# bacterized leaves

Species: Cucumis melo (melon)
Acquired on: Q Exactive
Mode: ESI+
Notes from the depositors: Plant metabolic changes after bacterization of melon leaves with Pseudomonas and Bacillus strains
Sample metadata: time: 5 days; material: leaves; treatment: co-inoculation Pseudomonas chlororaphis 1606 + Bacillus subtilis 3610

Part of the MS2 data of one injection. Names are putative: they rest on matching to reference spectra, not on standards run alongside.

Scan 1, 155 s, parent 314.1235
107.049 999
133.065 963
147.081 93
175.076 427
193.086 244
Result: The ion is C14H20NO7+.

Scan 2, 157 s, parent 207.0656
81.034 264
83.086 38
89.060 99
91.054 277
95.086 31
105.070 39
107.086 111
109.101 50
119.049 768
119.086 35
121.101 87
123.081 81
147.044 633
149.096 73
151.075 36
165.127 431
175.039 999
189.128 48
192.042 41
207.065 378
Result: The ion is C11H11O4+. Possibly formed in the source.

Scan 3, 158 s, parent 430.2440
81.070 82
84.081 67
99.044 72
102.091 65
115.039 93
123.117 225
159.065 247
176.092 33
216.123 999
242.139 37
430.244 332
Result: The ion is C21H36NO8+.

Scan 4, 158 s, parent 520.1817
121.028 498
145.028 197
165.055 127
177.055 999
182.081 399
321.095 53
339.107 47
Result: The ion is C25H30NO11+.

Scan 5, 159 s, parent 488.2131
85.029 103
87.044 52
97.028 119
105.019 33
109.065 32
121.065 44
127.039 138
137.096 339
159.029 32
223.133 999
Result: Likely formula C22H30O11 ([M+NH4]+, ion C22H34NO11+).

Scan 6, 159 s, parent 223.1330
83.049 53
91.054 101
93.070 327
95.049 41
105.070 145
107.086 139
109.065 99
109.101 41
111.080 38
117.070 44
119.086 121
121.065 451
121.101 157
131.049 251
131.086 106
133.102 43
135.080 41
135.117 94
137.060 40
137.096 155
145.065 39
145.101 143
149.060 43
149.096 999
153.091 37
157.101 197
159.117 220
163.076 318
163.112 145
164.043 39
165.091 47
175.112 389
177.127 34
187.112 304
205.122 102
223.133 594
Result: The ion is C13H19O3+.

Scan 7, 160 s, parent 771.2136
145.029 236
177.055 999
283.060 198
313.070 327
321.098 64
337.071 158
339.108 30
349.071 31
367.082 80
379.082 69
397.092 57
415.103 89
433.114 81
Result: The ion is C37H39O18+.

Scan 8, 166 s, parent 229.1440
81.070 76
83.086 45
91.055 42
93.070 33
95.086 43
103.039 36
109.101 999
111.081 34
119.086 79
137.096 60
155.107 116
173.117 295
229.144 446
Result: The ion is C12H21O4+.

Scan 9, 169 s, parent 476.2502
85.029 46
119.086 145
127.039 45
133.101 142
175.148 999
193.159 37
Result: Likely formula C22H34O10 ([M+NH4]+, ion C22H38NO10+).
Structure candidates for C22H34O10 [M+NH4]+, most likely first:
CC1=CC(=O)CC(C)(C)C1CCC(C)OC1OC(COC(=O)CC(=O)O)C(O)C(O)C1O 0.26
other 0.74

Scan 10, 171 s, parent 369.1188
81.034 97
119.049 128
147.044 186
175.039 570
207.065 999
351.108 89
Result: The ion is C17H21O9+. Class: Cinnamic acids and derivatives.

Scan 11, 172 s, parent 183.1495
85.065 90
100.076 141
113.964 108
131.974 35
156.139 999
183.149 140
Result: Likely formula C10H18N2O ([M+H]+, ion C10H19N2O+).

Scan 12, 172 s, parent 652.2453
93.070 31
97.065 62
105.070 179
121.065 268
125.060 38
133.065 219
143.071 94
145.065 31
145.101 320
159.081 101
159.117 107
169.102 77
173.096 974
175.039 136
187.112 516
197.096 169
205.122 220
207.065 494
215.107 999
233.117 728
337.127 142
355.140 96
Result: Likely formula C27H38O17 ([M+NH4]+, ion C27H42NO17+).

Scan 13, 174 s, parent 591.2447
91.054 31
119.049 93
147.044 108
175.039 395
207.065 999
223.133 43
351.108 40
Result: The ion is C30H39O12+. This ion alone may not settle the call.

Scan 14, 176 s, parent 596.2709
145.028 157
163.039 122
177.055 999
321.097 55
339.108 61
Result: Likely formula C29H38O12 ([M+NH4]+, ion C29H42NO12+).

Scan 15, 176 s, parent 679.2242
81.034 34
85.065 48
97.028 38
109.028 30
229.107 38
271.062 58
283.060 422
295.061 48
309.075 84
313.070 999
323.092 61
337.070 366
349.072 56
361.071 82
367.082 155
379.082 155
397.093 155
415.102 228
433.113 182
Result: Likely formula C32H38O16 ([M+H]+, ion C32H39O16+).

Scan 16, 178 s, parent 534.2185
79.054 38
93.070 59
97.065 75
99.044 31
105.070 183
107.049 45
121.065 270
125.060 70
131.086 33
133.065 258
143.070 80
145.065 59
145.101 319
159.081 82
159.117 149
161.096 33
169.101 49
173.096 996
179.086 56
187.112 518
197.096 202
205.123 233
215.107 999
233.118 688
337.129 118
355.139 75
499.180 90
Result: Likely formula C23H32O13 ([M+NH4]+, ion C23H36NO13+).

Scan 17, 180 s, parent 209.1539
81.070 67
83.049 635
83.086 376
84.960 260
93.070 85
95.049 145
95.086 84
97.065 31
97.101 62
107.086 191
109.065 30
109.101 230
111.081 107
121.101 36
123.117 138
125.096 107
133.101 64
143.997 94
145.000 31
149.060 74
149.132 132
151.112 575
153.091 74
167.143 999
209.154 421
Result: The ion is C13H21O2+.

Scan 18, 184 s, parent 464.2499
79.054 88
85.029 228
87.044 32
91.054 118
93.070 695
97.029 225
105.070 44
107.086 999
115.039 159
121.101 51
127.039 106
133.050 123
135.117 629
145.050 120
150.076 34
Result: [M+NH4]+ of C21H34O10; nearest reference CC1(C)C2CC=C(COC3OC(COC4OCC(O)(CO)C4O)C(O)C(O)C3O)C1C2, or a close isomer.
